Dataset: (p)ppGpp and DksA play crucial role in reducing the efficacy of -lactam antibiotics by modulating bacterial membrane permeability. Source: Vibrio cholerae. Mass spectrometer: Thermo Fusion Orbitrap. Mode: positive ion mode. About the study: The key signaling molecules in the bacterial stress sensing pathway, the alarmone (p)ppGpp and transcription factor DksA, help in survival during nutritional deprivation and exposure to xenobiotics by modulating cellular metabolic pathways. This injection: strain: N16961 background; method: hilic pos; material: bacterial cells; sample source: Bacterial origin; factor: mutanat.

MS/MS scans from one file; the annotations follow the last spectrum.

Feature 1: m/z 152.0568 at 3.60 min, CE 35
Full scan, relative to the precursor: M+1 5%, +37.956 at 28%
55.0295, 44
80.0248, 21
82.0405, 42
93.0087, 14
107.0357, 23
109.0515, 30 = C4H5N4+ (loss of HNCO)
110.0355, 260 = C4H4N3O+ (loss of CH2N2)
128.0461, 113
134.0468, 22 = C5H4N5+ (loss of H2O)
135.0307, 229 = C5H3N4O+ (loss of NH3)
136.0147, 11
152.0574, 1000 = precursor
Feature 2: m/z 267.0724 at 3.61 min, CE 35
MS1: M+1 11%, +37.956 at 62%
94.0403, 11
98.9847, 12
110.0352, 17
137.0464, 1000 = C5H5N4O+
Feature 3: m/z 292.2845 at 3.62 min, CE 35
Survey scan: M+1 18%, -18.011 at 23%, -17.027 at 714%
57.0702, 507 = C4H9+
59.0495, 1000 = C3H7O+
69.0702, 36
69.8838, 24
71.0859, 489 = C5H11+
72.8899, 27
85.1017, 406 = C6H13+
114.8412, 23
117.0913, 113 = C6H13O2+
135.1019, 48 = C6H15O3+
159.0285, 122
160.0253, 43
160.0318, 113
189.1288, 27
Feature 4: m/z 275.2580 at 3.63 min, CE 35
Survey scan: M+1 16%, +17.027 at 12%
55.9457, 23
57.0703, 359 = C4H9+
59.0495, 1000 = C3H7O+
69.0702, 81 = C5H9+
71.0859, 643 = C5H11+
80.0814, 25
85.1017, 539 = C6H13+
117.0915, 49 = C6H13O2+
148.1754, 24
149.0943, 24
156.8766, 27
164.8835, 29
221.2707, 25
Feature 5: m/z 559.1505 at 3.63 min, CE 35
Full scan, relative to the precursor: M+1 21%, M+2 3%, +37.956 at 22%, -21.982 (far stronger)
159.0284, 1000 = C5H4N4NaO+
291.0711, 849
Feature 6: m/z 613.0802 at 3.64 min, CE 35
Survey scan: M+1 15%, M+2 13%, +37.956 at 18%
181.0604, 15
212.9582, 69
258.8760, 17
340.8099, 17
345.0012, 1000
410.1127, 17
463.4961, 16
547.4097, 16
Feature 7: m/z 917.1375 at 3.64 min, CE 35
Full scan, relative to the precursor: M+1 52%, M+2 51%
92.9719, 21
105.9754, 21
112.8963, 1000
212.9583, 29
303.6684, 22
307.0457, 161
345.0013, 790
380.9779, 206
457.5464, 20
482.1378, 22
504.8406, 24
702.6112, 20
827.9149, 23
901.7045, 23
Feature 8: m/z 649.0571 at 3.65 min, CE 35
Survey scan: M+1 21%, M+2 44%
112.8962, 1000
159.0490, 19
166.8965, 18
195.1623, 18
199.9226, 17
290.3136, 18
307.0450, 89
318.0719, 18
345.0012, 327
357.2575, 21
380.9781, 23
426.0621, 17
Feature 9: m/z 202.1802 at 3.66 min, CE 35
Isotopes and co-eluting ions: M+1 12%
57.0701, 10 = C4H9+
58.0655, 31 = C3H8N+
59.0496, 20 = C3H7O+
62.0605, 297 = C2H8NO+
67.0546, 29 = C5H7+
81.0704, 47 = C6H9+
83.0860, 21 = C6H11+
84.0812, 144 = C5H10N+ tetrahydropyridinium (piperidine type)
85.0653, 129 = C5H9O+
102.0919, 1000 = C5H12NO+
123.1174, 34 = C9H15+ (loss of C2H9NO2)
146.1181, 18 = C7H16NO2+ (loss of C4H8)
202.1810, 973 = precursor
Feature 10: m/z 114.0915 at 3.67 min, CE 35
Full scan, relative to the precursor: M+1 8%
55.0180, 28 = C3H3O+ (loss of C3H9N)
55.0546, 52 = C4H7+ (loss of C2H5NO)
67.0546, 20 = C5H7+ (loss of CH5NO)
68.0498, 15 = C4H6N+ (loss of C2H6O)
69.0703, 110 = C5H9+ (loss of CH3NO)
71.0494, 9 = C4H7O+ (loss of C2H5N)
71.0858, 9 = C5H11+ (loss of HNCO)
72.0810, 11 = C4H10N+ (loss of C2H2O)
79.0547, 131 = C6H7+ (loss of H2O + NH3)
86.0967, 12 = C5H12N+ (loss of CO)
95.0495, 18
96.0812, 78 = C6H10N+ (loss of H2O)
97.0652, 26 = C6H9O+ (loss of NH3)
114.0919, 1000 = precursor
Feature 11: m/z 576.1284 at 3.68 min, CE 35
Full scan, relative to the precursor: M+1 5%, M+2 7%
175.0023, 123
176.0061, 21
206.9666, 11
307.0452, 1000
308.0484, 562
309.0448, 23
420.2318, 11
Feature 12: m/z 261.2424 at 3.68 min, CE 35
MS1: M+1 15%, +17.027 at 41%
57.0702, 331 = C4H9+
59.0495, 1000 = C3H7O+
71.0860, 310 = C5H11+
85.1014, 165 = C6H13+
103.0759, 322 = C5H11O2+
105.8505, 47
Feature 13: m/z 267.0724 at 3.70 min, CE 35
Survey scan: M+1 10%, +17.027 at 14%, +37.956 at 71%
98.9846, 14
110.0351, 17
137.0464, 1000 = C5H5N4O+
Feature 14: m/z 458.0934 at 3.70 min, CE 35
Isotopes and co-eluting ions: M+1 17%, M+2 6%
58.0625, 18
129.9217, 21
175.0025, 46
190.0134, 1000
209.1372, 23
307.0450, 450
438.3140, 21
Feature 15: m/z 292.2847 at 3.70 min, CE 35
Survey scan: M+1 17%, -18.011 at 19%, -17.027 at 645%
56.0154, 21
57.0703, 490 = C4H9+
59.0495, 1000 = C3H7O+
66.9378, 24
71.0859, 477 = C5H11+
83.0858, 25
85.1017, 424 = C6H13+
106.0894, 25
117.0915, 146 = C6H13O2+
135.1021, 83 = C6H15O3+
159.0281, 97
160.0315, 92
Feature 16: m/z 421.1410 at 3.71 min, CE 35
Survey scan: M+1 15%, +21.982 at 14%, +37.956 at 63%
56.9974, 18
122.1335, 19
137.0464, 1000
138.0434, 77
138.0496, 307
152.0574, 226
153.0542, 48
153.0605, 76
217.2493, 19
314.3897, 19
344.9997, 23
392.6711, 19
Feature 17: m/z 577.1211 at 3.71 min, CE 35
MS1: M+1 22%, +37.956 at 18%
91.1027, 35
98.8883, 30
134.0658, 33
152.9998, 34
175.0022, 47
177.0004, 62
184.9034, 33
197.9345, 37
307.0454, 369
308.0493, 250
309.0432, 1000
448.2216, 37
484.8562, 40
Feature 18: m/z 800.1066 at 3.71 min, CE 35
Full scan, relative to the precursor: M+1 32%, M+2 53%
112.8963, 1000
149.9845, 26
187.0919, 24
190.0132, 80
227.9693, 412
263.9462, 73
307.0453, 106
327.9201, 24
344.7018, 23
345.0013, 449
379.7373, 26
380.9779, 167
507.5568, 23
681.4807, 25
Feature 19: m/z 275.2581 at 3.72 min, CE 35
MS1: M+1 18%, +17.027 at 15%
55.0545, 19
57.0338, 29
57.0702, 480 = C4H9+
59.0495, 1000 = C3H7O+
69.0701, 36
71.0860, 448 = C5H11+
85.1016, 303 = C6H13+
97.1015, 16
99.1172, 18
117.0913, 46 = C6H13O2+
135.1018, 18
148.1269, 14
Feature 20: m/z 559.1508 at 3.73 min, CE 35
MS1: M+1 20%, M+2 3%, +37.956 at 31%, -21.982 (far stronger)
50.0559, 20
118.9341, 20
135.8947, 19
159.0284, 1000 = C5H4N4NaO+
227.0376, 18
291.0710, 814
299.8501, 20
429.7521, 20
495.3873, 19

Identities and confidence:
1 (152.0568): [M+H]+, C5H5N5O, Nc1nc2nc[nH]c2c(=O)[nH]1, guanine [level 2]. (Organoheterocyclic compounds / Imidazopyrimidines)
2 (267.0724): C10H11N4O5+; most likely C10H10N4O5 as [M+H]+. No structure assigned.
Ranked candidates for C10H10N4O5 [M+H]+: O=CC(CO)OC(C=O)n1cnc2c(=O)[nH]cnc21 15%; other 85%
3 (292.2845): C16H38NO3+; most likely C16H34O3 as [M+NH4]+. No structure assigned. Confidence 0.94.
4 (275.2580): C16H35O3+; most likely C16H34O3 as [M+H]+. No structure assigned. Confidence 0.99.
Ranked candidates for C16H34O3 [M+H]+: 1-(1-decoxypropan-2-yloxy)propan-2-ol, CCCCCCCCCCOCC(C)OCC(C)O 11%; CC(C)CCCC(C)CCOCC(C)OCC(C)O (in silico) 8%; other 81%
5 (559.1505): Ion formula C20H24N8NaO10+; adduct and structure open. Likely class: Purine nucleosides.
6 (613.0802): Not annotated.
7 (917.1375): No confident match or formula.
8 (649.0571): No annotation.
9 (202.1802): Putatively 4-Hydroxy-1-(2-hydroxyethyl)-2,2,6,6-tetramethylpiperidine (C11H23NO2, [M+H]+): CC1(C)CC(O)CC(C)(C)N1CCO
10 (114.0915): Ion formula C6H12NO+; adduct and structure open.
11 (576.1284): Unassigned.
12 (261.2424): C15H33O3+; most likely C15H32O3 as [M+H]+. No structure assigned. Likely class: Organooxygen compounds.
Ranked candidates for C15H32O3 [M+H]+: 1-[2-(2-methoxyethoxy)ethoxy]decane, CCCCCCCCCCOCCOCCOC 45%; other 55%
13 (267.0724): C10H11N4O5+; most likely C10H10N4O5 as [M+H]+. No structure assigned. Confidence 0.97.
Ranked candidates for C10H10N4O5 [M+H]+: O=CC(CO)OC(C=O)n1cnc2c(=O)[nH]cnc21 15%; other 85%
14 (458.0934): Unknown.
15 (292.2847): C16H38NO3+; most likely C16H34O3 as [M+NH4]+. No structure assigned. Confidence 0.95.
16 (421.1410): Unknown.
17 (577.1211): No annotation.
18 (800.1066): No confident match or formula.
19 (275.2581): C16H35O3+; most likely C16H34O3 as [M+H]+. No structure assigned.
Ranked candidates for C16H34O3 [M+H]+: 1-(1-decoxypropan-2-yloxy)propan-2-ol, CCCCCCCCCCOCC(C)OCC(C)O 11%; CC(C)CCCC(C)CCOCC(C)OCC(C)O (in silico) 8%; other 81%
20 (559.1508): Ion formula C20H24N8NaO10+; adduct and structure open. This ion alone may not settle the call. Confidence 0.96.
